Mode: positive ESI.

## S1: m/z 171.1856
100.1123=100[C6H14N+ (loss of C4H9N)] 142.1467=14 72.0810=12[C4H10N+ (loss of C6H13N)] 171.1857=12[precursor] 113.1076=11[C6H13N2+ (loss of C4H10)] 86.0966=5[C5H12N+ (loss of C5H11N)] 55.0548=4[C4H7+ (loss of C6H16N2)] 128.1435=4 88.9528=2 72.0445=2
Result: Ion formula C10H23N2+; adduct and structure open. Elutes at 32 s.

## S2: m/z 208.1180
190.1077=100[C8H16NO4+ (loss of H2O)] 58.0656=18[C3H8N+ (loss of C5H10O5)] 208.1183=14[precursor] 100.0759=12[C5H10NO+ (loss of C3H8O4)] 172.0972=7[C8H14NO3+ (loss of 2 H2O)] 88.0760=7[C4H10NO+ (loss of C4H8O4)] 124.0758=3 86.0603=2 84.0810=2 184.9695=2 84.9599=2
Result: C8H18NO5+; most likely C8H17NO5 as [M+H]+. No structure assigned. Elutes at 76 s.

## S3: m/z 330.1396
181.0708=100[C6H13O6+ (loss of C5H11NO4)] 81.0337=48[C5H5O+] 259.0824=43[C11H15O7+ (loss of H9NO3)] 109.0284=39[C6H5O2+] 73.0287=36[C3H5O2+] 97.0285=34[C5H5O2+] 277.0920=32[C11H17O8+ (loss of 2 H2O + NH3)] 85.0286=14[C4H5O2+] 57.0339=14[C3H5O+] 133.0492=13[C5H9O4+ (loss of C6H15NO6)] 69.0338=12[C4H5O+] 115.0389=11[C5H7O3+] 163.0599=10[C6H11O5+ (loss of C5H13NO5)] 247.1935=6 115.0264=6 314.7093=6 54.0317=5
Result: C11H24NO10+; most likely C11H20O10 as [M+NH4]+. No structure assigned. Elutes at 78 s.
Candidates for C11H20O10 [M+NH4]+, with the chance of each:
- Vicianose, OC1COC(OCC2OC(O)C(O)C(O)C2O)C(O)C1O (30%)
- 2-O-(beta-Arabinopyranosyl)-myoinositol, OC1COC(OC2C(O)C(O)C(O)C(O)C2O)C(O)C1O (15%)
- other (55%)

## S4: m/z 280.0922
280.0924=100[precursor] 221.0189=50[C5H11NaO6P+ (*CCOP(=O)([O-])OCC(O)CO)] 104.1072=37[C5H14NO+ choline] 86.0966=10[C5H12N+ (loss of C3H8NaO6P)] 60.0812=2 261.7771=1
Result: Best structure, with high confidence: Glycero-3-phosphocholine, C[N+](C)(C)CCOP(=O)([O-])OCC(O)CO (C8H20NO6P, [M+Na]+). Elutes at 79 s.
Candidates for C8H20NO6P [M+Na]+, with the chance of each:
- Glycero-3-phosphocholine, C[N+](C)(C)CCOP(=O)([O-])OCC(O)CO (98%)
- other (2%)

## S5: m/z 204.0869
204.0870=100[precursor] 158.0815=30[C7H12NO3+ (loss of CH2O2)] 70.0653=26[C4H8N+ (loss of C4H6O5)] 114.0554=24[C5H8NO2+ (loss of C3H6O3)] 103.0392=17[C4H7O3+ (loss of C4H7NO2)] 118.0866=12[C5H12NO2+ (loss of C3H2O3)] 178.9695=12 85.0285=8[C4H5O2+ (loss of C4H9NO3)] 201.9864=8 180.9651=3 57.0340=3[C3H5O+ (loss of C5H9NO4)] 56.0500=2[C3H6N+ (loss of C5H8O5)] 86.0602=2[C4H8NO+ (loss of C4H6O4)] 139.8168=2 87.0916=2 99.9259=2 188.0527=1
Result: Ion formula C8H14NO5+; adduct and structure open. Likely class: Carboxylic acids and derivatives. Elutes at 84 s.

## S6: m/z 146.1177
146.1179=100[precursor] 87.0442=94[C4H7O2+ (loss of C3H9N)] 60.0812=53[C3H10N+ (loss of C4H6O2)] 82.0653=26[C5H8N+ (loss of C2H8O2)] 100.0758=11[C5H10NO+ (loss of C2H6O)] 128.0195=8 122.0190=6 68.9827=6 128.0712=5
Result: Ion formula C7H16NO2+; adduct and structure open. Elutes at 85 s.
Candidates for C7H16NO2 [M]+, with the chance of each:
- Acetylcholine, CC(=O)OCC[N+](C)(C)C (40%)
- Deoxycarnitine, C[N+](C)(C)CCCC(=O)O (13%)
- other (47%)

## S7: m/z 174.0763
114.0552=100[C5H8NO2+ (loss of C2H4O2)] 174.0767=32[precursor] 86.0602=28[C4H8NO+ (loss of C3H4O3)] 128.0708=27[C6H10NO2+ (loss of CH2O2)] 56.0500=7[C3H6N+ (loss of C4H6O4)]
Result: C7H12NO4+; most likely C7H11NO4 as [M+H]+. No structure assigned. Elutes at 86 s.
Candidates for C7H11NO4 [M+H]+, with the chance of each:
- O=C(O)CCN1CCC1C(=O)O (in silico) (17%)
- 5-carboxymethylproline, O=C(O)CC1CCC(C(=O)O)N1 (4%)
- other (79%)

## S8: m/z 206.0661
160.0607=100[C6H10NO4+ (loss of CH2O2)] 114.0553=34[C5H8NO2+ (loss of C2H4O4)] 146.0449=29[C5H8NO4+ (loss of C2H4O2)] 100.0395=28[C4H6NO2+ (loss of C3H6O4)] 142.0499=17[C6H8NO3+ (loss of CH2O2 + H2O)] 206.0663=17[precursor] 146.9727=10 70.0655=9[C4H8N+ (loss of C3H4O6)] 72.0446=9[C3H6NO+ (loss of C4H6O5)] 88.0395=2
Result: C7H12NO6+; most likely C7H11NO6 as [M+H]+. No structure assigned. Elutes at 87 s.

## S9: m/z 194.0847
102.0552=100[C4H8NO2+ (loss of C3H8OS)] 130.0865=34[C6H12NO2+ (loss of CH4OS)] 194.0849=26[precursor] 84.0810=18[C5H10N+ (loss of C2H6O3S)] 149.0269=10[C5H9O3S+ (loss of C2H7N)] 58.0655=6[C3H8N+ (loss of C4H8O3S)] 86.0965=4 56.0499=3
Result: C7H16NO3S+; most likely C7H15NO3S as [M+H]+. No structure assigned. Likely class: Carboxylic acids and derivatives. Elutes at 88 s.
Candidates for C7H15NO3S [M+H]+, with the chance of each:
- CCNC(CCS(C)=O)C(=O)O (in silico) (19%)
- other (81%)

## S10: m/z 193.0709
83.0493=100[C5H7O+ (loss of C2H6O5)] 129.0548=99[C6H9O3+ (loss of CH2O2 + H2O)] 111.0443=98[C6H7O2+ (loss of CH6O4)] 95.0493=95[C6H7O+ (loss of CH6O5)] 69.0337=61[C4H5O+ (loss of C3H8O5)] 147.0654=46[C6H11O4+ (loss of CH2O2)] 139.0390=45[C7H7O3+ (loss of 3 H2O)] 157.0497=24[C7H9O4+ (loss of 2 H2O)] 93.0337=23[C6H5O+ (loss of CH8O5)] 55.0547=14[C4H7+ (loss of C3H6O6)] 87.0079=10[C3H3O3+ (loss of C4H10O3)] 67.0544=10[C5H7+ (loss of C2H6O6)] 85.0286=9[C4H5O2+ (loss of C3H8O4)] 97.0285=7[C5H5O2+ (loss of C2H8O4)] 121.0287=7[C7H5O2+ (loss of H8O4)]
Result: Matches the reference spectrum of Quinic acid. Formula C7H12O6, ion [M+H]+, structure O=C(O)C1(O)CC(O)C(O)C(O)C1. Class: Organic oxygen compounds > Organooxygen compounds. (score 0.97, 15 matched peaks). Elutes at 90 s.

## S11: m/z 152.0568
152.0570=100[precursor] 135.0303=17[C5H3N4O+ (loss of NH3)] 110.0351=9[C4H4N3O+ (loss of CH2N2)] 128.0456=2 109.0510=2[C4H5N4+ (loss of HNCO)]
Result: Ion formula C5H6N5O+; adduct and structure open. Likely class: Imidazopyrimidines. Elutes at 90 s.

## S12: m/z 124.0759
124.0760=100[precursor] 96.0446=43[C5H6NO+ (loss of C2H4)] 120.1589=1 68.0496=1 109.9852=1 67.0558=1
Result: C7H10NO+; most likely C7H9NO as [M+H]+. No structure assigned. Elutes at 92 s.
Candidates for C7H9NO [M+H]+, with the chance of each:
- 2-ethoxypyridine, CCOc1ccccn1 (23%)
- 3-ethoxypyridine, CCOc1cccnc1 (16%)
- 4-ethoxypyridine, CCOc1ccncc1 (4%)
- other (57%)

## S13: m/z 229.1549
229.1550=100[precursor] 70.0654=22[C4H8N+ (loss of C7H13NO3)] 142.0865=17[C7H12NO2+ (loss of C4H9NO)] 58.0654=2[C3H8N+ (loss of C8H13NO3)] 60.0812=2[C3H10N+ (loss of C8H11NO3)] 124.0760=2[C7H10NO+ (loss of C4H11NO2)] 104.9940=1 135.9042=1 59.0734=1 100.0284=1
Result: Ion formula C11H21N2O3+; adduct and structure open. Likely class: Carboxylic acids and derivatives. Elutes at 92 s.
Candidates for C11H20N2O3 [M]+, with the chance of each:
- Tmap, CC(C(=O)N1CCCC1C(=O)[O-])[N+](C)(C)C (30%)
- other (70%)

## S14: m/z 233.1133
158.0815=100[C7H12NO3+ (loss of C2H5NO2)] 142.0501=44[C6H8NO3+ (loss of C3H9NO2)] 233.1138=32[precursor] 114.0554=30[C5H8NO2+ (loss of C4H9NO3)] 187.1079=24[C8H15N2O3+ (loss of CH2O2)] 96.0446=18[C5H6NO+ (loss of C4H11NO4)] 68.0498=16[C4H6N+ (loss of C5H11NO5)] 85.0285=11[C4H5O2+ (loss of C5H12N2O3)] 84.0445=11[C4H6NO+ (loss of C5H11NO4)] 84.9599=10 188.0563=4[C7H10NO5+ (loss of C2H7N)] 170.0445=4[C7H8NO4+ (loss of C2H9NO)] 176.9386=4 72.0446=3 112.0763=3 142.8347=2 178.0553=2 157.9976=2
Result: C9H17N2O5+; most likely C9H16N2O5 as [M+H]+. No structure assigned. Likely class: Carboxylic acids and derivatives. Elutes at 102 s.

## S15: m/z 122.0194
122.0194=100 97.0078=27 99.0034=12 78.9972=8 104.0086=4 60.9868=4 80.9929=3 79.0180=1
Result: Unassigned. Elutes at 103 s.

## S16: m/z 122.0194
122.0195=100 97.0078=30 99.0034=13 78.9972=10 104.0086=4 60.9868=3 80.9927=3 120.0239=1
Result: No confident match or formula. Elutes at 111 s.

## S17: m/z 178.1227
178.1230=100[precursor] 91.0544=57[C7H7+ (loss of C4H9NO)] 119.0493=40[C8H7O+ (loss of C3H9N)] 58.0655=20[C3H8N+ (loss of C8H8O)] 172.9532=6 113.9641=5 131.9747=2 159.9689=2 88.0215=1 137.9438=1 90.0004=1 99.0033=1
Result: Ion formula C11H16NO+; adduct and structure open. Elutes at 113 s.
Candidates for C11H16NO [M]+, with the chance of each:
- (3-formylphenyl)methyl-trimethylazanium, C[N+](C)(C)Cc1cccc(C=O)c1 (34%)
- (2-formylphenyl)methyl-trimethylazanium, C[N+](C)(C)Cc1ccccc1C=O (27%)
- trimethyl(phenacyl)azanium, C[N+](C)(C)CC(=O)c1ccccc1 (16%)
- (4-formylphenyl)methyl-trimethylazanium, C[N+](C)(C)Cc1ccc(C=O)cc1 (4%)
- other (19%)

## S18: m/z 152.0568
152.0569=100[precursor] 135.0303=18[C5H3N4O+ (loss of NH3)] 110.0351=10[C4H4N3O+ (loss of CH2N2)] 128.0456=3 134.0465=1[C5H4N5+ (loss of H2O)] 129.0210=1 109.0512=1[C4H5N4+ (loss of HNCO)] 80.9383=1
Result: Level 2: guanine | C5H5N5O | [M+H]+ | Nc1nc(=O)c2[nH]cnc2[nH]1. Belongs to Organoheterocyclic compounds > Imidazopyrimidines. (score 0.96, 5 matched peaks). Elutes at 132 s.

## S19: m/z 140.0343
140.0344=100[precursor] 112.0395=92[C5H6NO2+ (loss of CO)] 116.9662=18 80.9453=3 111.9686=3 94.0290=2 122.0190=2
Result: C6H6NO3+; most likely C6H5NO3 as [M+H]+. No structure assigned. Elutes at 154 s.
Candidates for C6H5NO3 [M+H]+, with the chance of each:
- 6-oxo-1H-pyridine-2-carboxylic acid, O=C(O)c1cccc(=O)[nH]1 (6%)
- 5-Hydroxypicolinic acid, O=C(O)c1ccc(O)cn1 (4%)
- other (90%)

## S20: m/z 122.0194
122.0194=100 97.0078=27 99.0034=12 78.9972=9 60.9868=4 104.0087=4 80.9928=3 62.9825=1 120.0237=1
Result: Unassigned. Elutes at 161 s.

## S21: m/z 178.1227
178.1228=100[precursor] 91.0544=53[C7H7+ (loss of C4H9NO)] 119.0493=44[C8H7O+ (loss of C3H9N)] 58.0655=21[C3H8N+ (loss of C8H8O)] 59.0733=3
Result: Ion formula C11H16NO+; adduct and structure open. Elutes at 169 s.
Candidates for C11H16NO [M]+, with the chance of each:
- (3-formylphenyl)methyl-trimethylazanium, C[N+](C)(C)Cc1cccc(C=O)c1 (34%)
- (2-formylphenyl)methyl-trimethylazanium, C[N+](C)(C)Cc1ccccc1C=O (27%)
- trimethyl(phenacyl)azanium, C[N+](C)(C)CC(=O)c1ccccc1 (16%)
- (4-formylphenyl)methyl-trimethylazanium, C[N+](C)(C)Cc1ccc(C=O)cc1 (4%)
- other (19%)

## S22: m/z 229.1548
229.1550=100[precursor] 70.0654=26[C4H8N+ (loss of C7H13NO3)] 142.0865=19[C7H12NO2+ (loss of C4H9NO)] 58.0656=3[C3H8N+ (loss of C8H13NO3)] 60.0812=2[C3H10N+ (loss of C8H11NO3)] 124.0760=1[C7H10NO+ (loss of C4H11NO2)] 76.0365=1
Result: Ion formula C11H21N2O3+; adduct and structure open. Elutes at 173 s.
Candidates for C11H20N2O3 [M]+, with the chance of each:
- Tmap, CC(C(=O)N1CCCC1C(=O)[O-])[N+](C)(C)C (30%)
- other (70%)

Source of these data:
Sample origin: Camellia sinensis
MS platform: Thermo Q-Exactive Focus
Material: dark tea leaves
Factory: Guangxi Zhuang Autonomous Region Wu Zhou Tea Factory
Treatment: Liubao tea
Time: 6 years storage
Study: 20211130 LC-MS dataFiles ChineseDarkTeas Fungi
Keywords: Chinese dark teas, fungi
